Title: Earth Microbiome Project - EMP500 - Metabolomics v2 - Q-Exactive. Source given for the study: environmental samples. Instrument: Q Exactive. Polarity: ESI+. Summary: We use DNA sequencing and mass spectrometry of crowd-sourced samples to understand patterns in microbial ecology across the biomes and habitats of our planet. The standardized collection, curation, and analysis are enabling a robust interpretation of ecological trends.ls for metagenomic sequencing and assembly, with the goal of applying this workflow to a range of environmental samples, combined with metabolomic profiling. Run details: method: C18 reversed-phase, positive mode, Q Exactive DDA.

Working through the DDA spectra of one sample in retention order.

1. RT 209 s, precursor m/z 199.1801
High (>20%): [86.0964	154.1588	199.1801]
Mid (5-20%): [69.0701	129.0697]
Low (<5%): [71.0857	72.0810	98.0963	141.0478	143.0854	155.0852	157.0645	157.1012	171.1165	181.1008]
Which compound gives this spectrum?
Ion formula C11H23N2O+; adduct and structure open. May be an in-source fragment.
Assigned peaks: 69.0701 C5H9+ | 86.0964 C5H12N+ | 154.1588 C10H20N+ | 199.1801 C11H23N2O+ (precursor)

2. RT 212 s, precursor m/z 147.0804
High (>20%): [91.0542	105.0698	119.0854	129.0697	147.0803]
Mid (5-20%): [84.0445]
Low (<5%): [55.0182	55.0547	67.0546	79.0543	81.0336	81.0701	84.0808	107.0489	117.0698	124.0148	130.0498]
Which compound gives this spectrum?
Ion formula C10H11O+; adduct and structure open. Likely class: Benzene and substituted derivatives.
Assigned peaks: 79.0543 C6H7+ | 91.0542 C7H7+ | 105.0698 C8H9+ | 117.0698 C9H9+ | 119.0854 C9H11+ | 129.0697 C10H9+ | 147.0803 C10H11O+ (precursor)

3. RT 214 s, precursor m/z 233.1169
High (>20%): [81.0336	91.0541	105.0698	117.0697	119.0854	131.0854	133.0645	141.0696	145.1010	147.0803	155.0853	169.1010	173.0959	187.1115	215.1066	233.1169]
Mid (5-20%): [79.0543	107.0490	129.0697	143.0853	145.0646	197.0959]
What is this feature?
Likely formula C14H16O3 ([M+H]+, ion C14H17O3+).
Assigned peaks: 79.0543 C6H7+ | 81.0336 C5H5O+ | 91.0541 C7H7+ | 105.0698 C8H9+ | 107.0490 C7H7O+ | 117.0697 C9H9+ | 119.0854 C9H11+ | 129.0697 C10H9+ | 133.0645 C9H9O+ | 141.0696 C11H9+ | 143.0853 C11H11+ | 145.0646 C10H9O+ | 145.1010 C11H13+ | 147.0803 C10H11O+ | 155.0853 C12H11+ | 169.1010 C13H13+ | 173.0959 C12H13O+ | 187.1115 C13H15O+ | 197.0959 C14H13O+ | 215.1066 C14H15O2+ | 233.1169 C14H17O3+ (precursor)

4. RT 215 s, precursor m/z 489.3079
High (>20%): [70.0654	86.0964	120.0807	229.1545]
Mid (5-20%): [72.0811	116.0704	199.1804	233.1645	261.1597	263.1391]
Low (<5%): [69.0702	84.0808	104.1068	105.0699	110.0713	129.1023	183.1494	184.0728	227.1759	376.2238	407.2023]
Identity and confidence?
Ion formula C26H41N4O5+; adduct and structure open.
Assigned peaks: 70.0654 C4H8N+ | 72.0811 C4H10N+ | 84.0808 C5H10N+ | 86.0964 C5H12N+ | 116.0704 C5H10NO2+ | 120.0807 C8H10N+ | 129.1023 C6H13N2O+ | 199.1804 C11H23N2O+ | 229.1545 C11H21N2O3+ | 233.1645 C14H21N2O+ | 261.1597 C15H21N2O2+ | 263.1391 C14H19N2O3+

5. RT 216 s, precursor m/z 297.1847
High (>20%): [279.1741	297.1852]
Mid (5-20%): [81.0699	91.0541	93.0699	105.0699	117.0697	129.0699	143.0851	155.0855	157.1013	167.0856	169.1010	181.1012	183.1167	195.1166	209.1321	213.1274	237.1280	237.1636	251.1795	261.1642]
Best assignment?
The ion is best explained as C20H25O2+.
Assigned peaks: 81.0699 C6H9+ | 91.0541 C7H7+ | 93.0699 C7H9+ | 105.0699 C8H9+ | 117.0697 C9H9+ | 129.0699 C10H9+ | 143.0851 C11H11+ | 155.0855 C12H11+ | 157.1013 C12H13+ | 167.0856 C13H11+ | 169.1010 C13H13+ | 181.1012 C14H13+ | 183.1167 C14H15+ | 195.1166 C15H15+ | 209.1321 C16H17+ | 213.1274 C15H17O+ | 237.1280 C17H17O+ | 237.1636 C18H21+ | 251.1795 C19H23+ | 261.1642 C20H21+ | 279.1741 C20H23O+ | 297.1852 C20H25O2+ (precursor)

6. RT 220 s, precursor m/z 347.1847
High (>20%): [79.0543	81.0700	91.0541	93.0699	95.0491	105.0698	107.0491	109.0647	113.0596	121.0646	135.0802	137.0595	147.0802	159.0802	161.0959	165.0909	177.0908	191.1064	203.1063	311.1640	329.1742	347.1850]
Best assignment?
Ion formula C20H27O5+; adduct and structure open.
Assigned peaks: 79.0543 C6H7+ | 81.0700 C6H9+ | 91.0541 C7H7+ | 93.0699 C7H9+ | 95.0491 C6H7O+ | 105.0698 C8H9+ | 107.0491 C7H7O+ | 109.0647 C7H9O+ | 113.0596 C6H9O2+ | 121.0646 C8H9O+ | 135.0802 C9H11O+ | 137.0595 C8H9O2+ | 147.0802 C10H11O+ | 159.0802 C11H11O+ | 161.0959 C11H13O+ | 165.0909 C10H13O2+ | 177.0908 C11H13O2+ | 191.1064 C12H15O2+ | 203.1063 C13H15O2+ | 311.1640 C20H23O3+ | 329.1742 C20H25O4+ | 347.1850 C20H27O5+ (precursor)

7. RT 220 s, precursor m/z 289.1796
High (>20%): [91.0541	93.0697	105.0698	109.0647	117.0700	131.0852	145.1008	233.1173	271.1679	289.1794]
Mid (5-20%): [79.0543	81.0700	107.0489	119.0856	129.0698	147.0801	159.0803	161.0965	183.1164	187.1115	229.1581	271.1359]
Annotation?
Ion formula C18H25O3+; adduct and structure open.
Assigned peaks: 79.0543 C6H7+ | 81.0700 C6H9+ | 91.0541 C7H7+ | 93.0697 C7H9+ | 105.0698 C8H9+ | 107.0489 C7H7O+ | 109.0647 C7H9O+ | 117.0700 C9H9+ | 119.0856 C9H11+ | 129.0698 C10H9+ | 145.1008 C11H13+ | 147.0801 C10H11O+ | 159.0803 C11H11O+ | 161.0965 C11H13O+ | 183.1164 C14H15+ | 187.1115 C13H15O+ | 229.1581 C16H21O+ | 233.1173 C14H17O3+ | 271.1679 C18H23O2+ | 289.1794 C18H25O3+ (precursor)

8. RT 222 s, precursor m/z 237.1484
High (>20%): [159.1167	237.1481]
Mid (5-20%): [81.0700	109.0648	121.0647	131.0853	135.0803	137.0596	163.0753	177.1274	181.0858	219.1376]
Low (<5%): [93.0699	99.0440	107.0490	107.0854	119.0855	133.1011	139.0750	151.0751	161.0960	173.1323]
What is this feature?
Likely formula C14H20O3 ([M+H]+, ion C14H21O3+).
Assigned peaks: 81.0700 C6H9+ | 93.0699 C7H9+ | 99.0440 C5H7O2+ | 107.0490 C7H7O+ | 107.0854 C8H11+ | 109.0648 C7H9O+ | 119.0855 C9H11+ | 121.0647 C8H9O+ | 133.1011 C10H13+ | 135.0803 C9H11O+ | 137.0596 C8H9O2+ | 139.0750 C8H11O2+ | 151.0751 C9H11O2+ | 159.1167 C12H15+ | 161.0960 C11H13O+ | 163.0753 C10H11O2+ | 173.1323 C13H17+ | 177.1274 C12H17O+ | 181.0858 C10H13O3+ | 219.1376 C14H19O2+ | 237.1481 C14H21O3+ (precursor)

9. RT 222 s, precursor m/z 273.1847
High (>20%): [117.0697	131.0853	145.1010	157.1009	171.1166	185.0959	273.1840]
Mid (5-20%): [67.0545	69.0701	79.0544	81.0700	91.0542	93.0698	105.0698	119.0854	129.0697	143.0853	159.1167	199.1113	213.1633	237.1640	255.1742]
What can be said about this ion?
Ion formula C18H25O2+; adduct and structure open.
Assigned peaks: 67.0545 C5H7+ | 69.0701 C5H9+ | 79.0544 C6H7+ | 81.0700 C6H9+ | 91.0542 C7H7+ | 93.0698 C7H9+ | 105.0698 C8H9+ | 117.0697 C9H9+ | 119.0854 C9H11+ | 129.0697 C10H9+ | 143.0853 C11H11+ | 145.1010 C11H13+ | 157.1009 C12H13+ | 159.1167 C12H15+ | 171.1166 C13H15+ | 185.0959 C13H13O+ | 199.1113 C14H15O+ | 213.1633 C16H21+ | 237.1640 C18H21+ | 255.1742 C18H23O+ | 273.1840 C18H25O2+ (precursor)

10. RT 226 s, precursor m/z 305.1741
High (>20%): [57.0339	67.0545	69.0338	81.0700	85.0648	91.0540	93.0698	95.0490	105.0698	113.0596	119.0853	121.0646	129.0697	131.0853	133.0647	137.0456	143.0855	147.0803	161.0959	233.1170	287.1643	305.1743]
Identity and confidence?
Ion formula C18H25O4+; adduct and structure open.
Assigned peaks: 57.0339 C3H5O+ | 67.0545 C5H7+ | 69.0338 C4H5O+ | 81.0700 C6H9+ | 85.0648 C5H9O+ | 91.0540 C7H7+ | 93.0698 C7H9+ | 95.0490 C6H7O+ | 105.0698 C8H9+ | 113.0596 C6H9O2+ | 119.0853 C9H11+ | 121.0646 C8H9O+ | 129.0697 C10H9+ | 133.0647 C9H9O+ | 143.0855 C11H11+ | 147.0803 C10H11O+ | 161.0959 C11H13O+ | 233.1170 C14H17O3+ | 287.1643 C18H23O3+ | 305.1743 C18H25O4+ (precursor)

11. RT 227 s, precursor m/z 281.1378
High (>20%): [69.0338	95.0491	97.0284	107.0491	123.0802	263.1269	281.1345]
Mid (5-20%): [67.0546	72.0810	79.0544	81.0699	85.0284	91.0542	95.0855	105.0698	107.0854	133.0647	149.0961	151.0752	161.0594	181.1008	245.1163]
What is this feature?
Likely formula C15H20O5 ([M+H]+, ion C15H21O5+).
Assigned peaks: 67.0546 C5H7+ | 69.0338 C4H5O+ | 79.0544 C6H7+ | 81.0699 C6H9+ | 85.0284 C4H5O2+ | 91.0542 C7H7+ | 95.0491 C6H7O+ | 95.0855 C7H11+ | 97.0284 C5H5O2+ | 105.0698 C8H9+ | 107.0491 C7H7O+ | 107.0854 C8H11+ | 123.0802 C8H11O+ | 133.0647 C9H9O+ | 149.0961 C10H13O+ | 151.0752 C9H11O2+ | 161.0594 C10H9O2+ | 181.1008 C14H13+ | 245.1163 C15H17O3+ | 263.1269 C15H19O4+

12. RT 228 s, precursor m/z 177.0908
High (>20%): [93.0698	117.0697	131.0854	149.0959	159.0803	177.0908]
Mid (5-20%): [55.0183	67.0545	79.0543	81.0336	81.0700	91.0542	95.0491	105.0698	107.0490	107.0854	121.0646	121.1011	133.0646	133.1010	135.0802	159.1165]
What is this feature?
Ion formula C11H13O2+; adduct and structure open.
Assigned peaks: 55.0183 C3H3O+ | 67.0545 C5H7+ | 79.0543 C6H7+ | 81.0336 C5H5O+ | 81.0700 C6H9+ | 91.0542 C7H7+ | 93.0698 C7H9+ | 95.0491 C6H7O+ | 105.0698 C8H9+ | 107.0490 C7H7O+ | 107.0854 C8H11+ | 117.0697 C9H9+ | 121.0646 C8H9O+ | 121.1011 C9H13+ | 133.0646 C9H9O+ | 133.1010 C10H13+ | 135.0802 C9H11O+ | 149.0959 C10H13O+ | 159.0803 C11H11O+ | 177.0908 C11H13O2+ (precursor)

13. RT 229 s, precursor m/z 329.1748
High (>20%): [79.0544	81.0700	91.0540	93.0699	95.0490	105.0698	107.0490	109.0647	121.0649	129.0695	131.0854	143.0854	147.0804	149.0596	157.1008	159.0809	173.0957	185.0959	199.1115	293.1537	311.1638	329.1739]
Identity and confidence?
Ion formula C20H25O4+; adduct and structure open.
Assigned peaks: 79.0544 C6H7+ | 81.0700 C6H9+ | 91.0540 C7H7+ | 93.0699 C7H9+ | 95.0490 C6H7O+ | 105.0698 C8H9+ | 107.0490 C7H7O+ | 109.0647 C7H9O+ | 121.0649 C8H9O+ | 129.0695 C10H9+ | 143.0854 C11H11+ | 147.0804 C10H11O+ | 149.0596 C9H9O2+ | 157.1008 C12H13+ | 159.0809 C11H11O+ | 173.0957 C12H13O+ | 185.0959 C13H13O+ | 199.1115 C14H15O+ | 293.1537 C20H21O2+ | 311.1638 C20H23O3+ | 329.1739 C20H25O4+ (precursor)

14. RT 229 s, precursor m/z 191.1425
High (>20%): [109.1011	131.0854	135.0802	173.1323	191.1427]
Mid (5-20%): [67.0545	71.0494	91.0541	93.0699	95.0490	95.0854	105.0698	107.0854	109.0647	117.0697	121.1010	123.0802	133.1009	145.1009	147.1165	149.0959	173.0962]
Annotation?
Ion formula C13H19O+; adduct and structure open.
Assigned peaks: 67.0545 C5H7+ | 71.0494 C4H7O+ | 91.0541 C7H7+ | 93.0699 C7H9+ | 95.0490 C6H7O+ | 95.0854 C7H11+ | 105.0698 C8H9+ | 107.0854 C8H11+ | 109.0647 C7H9O+ | 109.1011 C8H13+ | 117.0697 C9H9+ | 121.1010 C9H13+ | 123.0802 C8H11O+ | 133.1009 C10H13+ | 135.0802 C9H11O+ | 145.1009 C11H13+ | 147.1165 C11H15+ | 149.0959 C10H13O+ | 173.1323 C13H17+ | 191.1427 C13H19O+ (precursor)
Structure candidates for C13H18O [M+H]+, most likely first: 4-(2,6,6-trimethylcyclohex-2-en-1-ylidene)but-3-en-2-one, CC(=O)C=C=C1C(C)=CCCC1(C)C 0.23 | 4-(6,6-dimethyl-2-bicyclo[3.1.1]hept-2-enyl)but-3-en-2-one, CC(=O)C=CC1=CCC2CC1C2(C)C 0.08 | other 0.69

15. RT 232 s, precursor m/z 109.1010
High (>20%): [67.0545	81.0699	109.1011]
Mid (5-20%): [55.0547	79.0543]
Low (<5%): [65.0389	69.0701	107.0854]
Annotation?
Ion formula C8H13+; adduct and structure open.
Assigned peaks: 55.0547 C4H7+ | 67.0545 C5H7+ | 69.0701 C5H9+ | 79.0543 C6H7+ | 81.0699 C6H9+ | 109.1011 C8H13+ (precursor)

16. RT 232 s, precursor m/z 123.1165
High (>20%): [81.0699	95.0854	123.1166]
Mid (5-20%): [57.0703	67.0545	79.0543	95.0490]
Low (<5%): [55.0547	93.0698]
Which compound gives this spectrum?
Ion formula C9H15+; adduct and structure open.
Assigned peaks: 57.0703 C4H9+ | 67.0545 C5H7+ | 79.0543 C6H7+ | 81.0699 C6H9+ | 95.0854 C7H11+ | 123.1166 C9H15+ (precursor)

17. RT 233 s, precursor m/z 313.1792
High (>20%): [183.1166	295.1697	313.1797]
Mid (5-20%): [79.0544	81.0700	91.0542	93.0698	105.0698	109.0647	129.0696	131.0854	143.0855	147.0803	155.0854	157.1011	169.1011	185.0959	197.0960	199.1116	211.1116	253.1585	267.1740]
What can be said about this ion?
Ion formula C20H25O3+; adduct and structure open.
Assigned peaks: 79.0544 C6H7+ | 81.0700 C6H9+ | 91.0542 C7H7+ | 93.0698 C7H9+ | 105.0698 C8H9+ | 109.0647 C7H9O+ | 129.0696 C10H9+ | 143.0855 C11H11+ | 147.0803 C10H11O+ | 155.0854 C12H11+ | 157.1011 C12H13+ | 169.1011 C13H13+ | 183.1166 C14H15+ | 185.0959 C13H13O+ | 197.0960 C14H13O+ | 199.1116 C14H15O+ | 211.1116 C15H15O+ | 253.1585 C18H21O+ | 267.1740 C19H23O+ | 295.1697 C20H23O2+ | 313.1797 C20H25O3+ (precursor)

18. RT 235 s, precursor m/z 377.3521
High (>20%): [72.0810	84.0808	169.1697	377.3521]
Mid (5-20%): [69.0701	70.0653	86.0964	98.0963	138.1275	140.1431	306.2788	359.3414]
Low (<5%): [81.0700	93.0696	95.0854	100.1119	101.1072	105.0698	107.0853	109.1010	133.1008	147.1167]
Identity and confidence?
Likely formula C24H44N2O ([M+H]+, ion C24H45N2O+).
Assigned peaks: 69.0701 C5H9+ | 70.0653 C4H8N+ | 72.0810 C4H10N+ | 81.0700 C6H9+ | 84.0808 C5H10N+ | 86.0964 C5H12N+ | 93.0696 C7H9+ | 95.0854 C7H11+ | 98.0963 C6H12N+ | 100.1119 C6H14N+ | 101.1072 C5H13N2+ | 105.0698 C8H9+ | 107.0853 C8H11+ | 109.1010 C8H13+ | 133.1008 C10H13+ | 138.1275 C9H16N+ | 140.1431 C9H18N+ | 147.1167 C11H15+ | 169.1697 C10H21N2+ | 306.2788 C20H36NO+ | 359.3414 C24H43N2+ | 377.3521 C24H45N2O+ (precursor)

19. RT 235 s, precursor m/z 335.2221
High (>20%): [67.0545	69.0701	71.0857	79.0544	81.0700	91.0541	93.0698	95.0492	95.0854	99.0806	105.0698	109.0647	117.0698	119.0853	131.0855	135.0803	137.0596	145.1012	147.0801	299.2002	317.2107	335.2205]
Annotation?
Likely formula C20H30O4 ([M+H]+, ion C20H31O4+).
Assigned peaks: 67.0545 C5H7+ | 69.0701 C5H9+ | 71.0857 C5H11+ | 79.0544 C6H7+ | 81.0700 C6H9+ | 91.0541 C7H7+ | 93.0698 C7H9+ | 95.0492 C6H7O+ | 95.0854 C7H11+ | 99.0806 C6H11O+ | 105.0698 C8H9+ | 109.0647 C7H9O+ | 117.0698 C9H9+ | 119.0853 C9H11+ | 135.0803 C9H11O+ | 137.0596 C8H9O2+ | 145.1012 C11H13+ | 147.0801 C10H11O+ | 299.2002 C20H27O2+ | 317.2107 C20H29O3+ | 335.2205 C20H31O4+ (precursor)

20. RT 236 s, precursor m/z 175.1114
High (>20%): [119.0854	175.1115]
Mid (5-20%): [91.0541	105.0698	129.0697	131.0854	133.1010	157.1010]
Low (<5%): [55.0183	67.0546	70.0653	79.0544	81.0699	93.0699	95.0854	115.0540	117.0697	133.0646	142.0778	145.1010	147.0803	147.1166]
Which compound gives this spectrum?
Ion formula C12H15O+; adduct and structure open.
Assigned peaks: 81.0699 C6H9+ | 91.0541 C7H7+ | 105.0698 C8H9+ | 117.0697 C9H9+ | 119.0854 C9H11+ | 129.0697 C10H9+ | 133.0646 C9H9O+ | 133.1010 C10H13+ | 147.0803 C10H11O+ | 147.1166 C11H15+ | 157.1010 C12H13+ | 175.1115 C12H15O+ (precursor)

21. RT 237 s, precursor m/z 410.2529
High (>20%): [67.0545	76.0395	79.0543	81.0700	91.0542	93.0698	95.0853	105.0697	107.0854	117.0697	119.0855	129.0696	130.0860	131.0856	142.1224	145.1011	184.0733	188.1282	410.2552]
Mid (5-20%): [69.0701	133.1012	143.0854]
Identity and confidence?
Level 4: C22H36NO6+.
Assigned peaks: 67.0545 C5H7+ | 69.0701 C5H9+ | 76.0395 C2H6NO2+ | 79.0543 C6H7+ | 81.0700 C6H9+ | 91.0542 C7H7+ | 93.0698 C7H9+ | 95.0853 C7H11+ | 105.0697 C8H9+ | 107.0854 C8H11+ | 117.0697 C9H9+ | 119.0855 C9H11+ | 129.0696 C10H9+ | 130.0860 C6H12NO2+ | 133.1012 C10H13+ | 142.1224 C8H16NO+ | 143.0854 C11H11+ | 145.1011 C11H13+ | 184.0733 C9H12O4+• | 188.1282 C9H18NO3+ | 410.2552 C22H36NO6+ (precursor)

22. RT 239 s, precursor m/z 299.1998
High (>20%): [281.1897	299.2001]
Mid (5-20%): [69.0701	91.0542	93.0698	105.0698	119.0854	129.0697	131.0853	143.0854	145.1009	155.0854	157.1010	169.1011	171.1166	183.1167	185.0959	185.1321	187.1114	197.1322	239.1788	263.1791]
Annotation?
Ion formula C20H27O2+; adduct and structure open. May be an in-source fragment of 19.
Assigned peaks: 69.0701 C5H9+ | 91.0542 C7H7+ | 93.0698 C7H9+ | 105.0698 C8H9+ | 119.0854 C9H11+ | 129.0697 C10H9+ | 143.0854 C11H11+ | 145.1009 C11H13+ | 155.0854 C12H11+ | 157.1010 C12H13+ | 169.1011 C13H13+ | 171.1166 C13H15+ | 183.1167 C14H15+ | 185.0959 C13H13O+ | 185.1321 C14H17+ | 187.1114 C13H15O+ | 197.1322 C15H17+ | 239.1788 C18H23+ | 263.1791 C20H23+ | 281.1897 C20H25O+ | 299.2001 C20H27O2+ (precursor)

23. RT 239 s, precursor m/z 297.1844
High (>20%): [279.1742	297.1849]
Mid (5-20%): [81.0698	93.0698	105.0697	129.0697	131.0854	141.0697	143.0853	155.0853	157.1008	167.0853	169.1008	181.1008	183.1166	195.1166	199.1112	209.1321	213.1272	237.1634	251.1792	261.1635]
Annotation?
Ion formula C20H25O2+; adduct and structure open.
Assigned peaks: 81.0698 C6H9+ | 93.0698 C7H9+ | 105.0697 C8H9+ | 129.0697 C10H9+ | 141.0697 C11H9+ | 143.0853 C11H11+ | 155.0853 C12H11+ | 157.1008 C12H13+ | 167.0853 C13H11+ | 169.1008 C13H13+ | 181.1008 C14H13+ | 183.1166 C14H15+ | 195.1166 C15H15+ | 199.1112 C14H15O+ | 209.1321 C16H17+ | 213.1272 C15H17O+ | 237.1634 C18H21+ | 251.1792 C19H23+ | 261.1635 C20H21+ | 279.1742 C20H23O+ | 297.1849 C20H25O2+ (precursor)

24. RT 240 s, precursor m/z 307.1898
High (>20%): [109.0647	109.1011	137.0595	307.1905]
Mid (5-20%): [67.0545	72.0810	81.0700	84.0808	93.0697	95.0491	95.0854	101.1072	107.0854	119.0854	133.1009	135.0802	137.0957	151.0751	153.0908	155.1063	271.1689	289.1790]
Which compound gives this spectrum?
Ion formula C18H27O4+; adduct and structure open.
Assigned peaks: 67.0545 C5H7+ | 81.0700 C6H9+ | 93.0697 C7H9+ | 95.0491 C6H7O+ | 95.0854 C7H11+ | 107.0854 C8H11+ | 109.0647 C7H9O+ | 109.1011 C8H13+ | 119.0854 C9H11+ | 133.1009 C10H13+ | 135.0802 C9H11O+ | 137.0595 C8H9O2+ | 137.0957 C9H13O+ | 151.0751 C9H11O2+ | 153.0908 C9H13O2+ | 155.1063 C9H15O2+ | 271.1689 C18H23O2+ | 289.1790 C18H25O3+ | 307.1905 C18H27O4+ (precursor)

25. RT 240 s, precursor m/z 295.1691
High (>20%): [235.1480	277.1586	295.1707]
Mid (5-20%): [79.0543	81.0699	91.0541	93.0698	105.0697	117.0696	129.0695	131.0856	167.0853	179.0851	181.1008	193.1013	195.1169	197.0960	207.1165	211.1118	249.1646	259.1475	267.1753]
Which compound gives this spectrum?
Ion formula C20H23O2+; adduct and structure open.
Assigned peaks: 79.0543 C6H7+ | 81.0699 C6H9+ | 91.0541 C7H7+ | 93.0698 C7H9+ | 105.0697 C8H9+ | 117.0696 C9H9+ | 129.0695 C10H9+ | 167.0853 C13H11+ | 179.0851 C14H11+ | 181.1008 C14H13+ | 193.1013 C15H13+ | 195.1169 C15H15+ | 197.0960 C14H13O+ | 207.1165 C16H15+ | 211.1118 C15H15O+ | 235.1480 C18H19+ | 249.1646 C19H21+ | 259.1475 C20H19+ | 267.1753 C19H23O+ | 277.1586 C20H21O+ | 295.1707 C20H23O2+ (precursor)
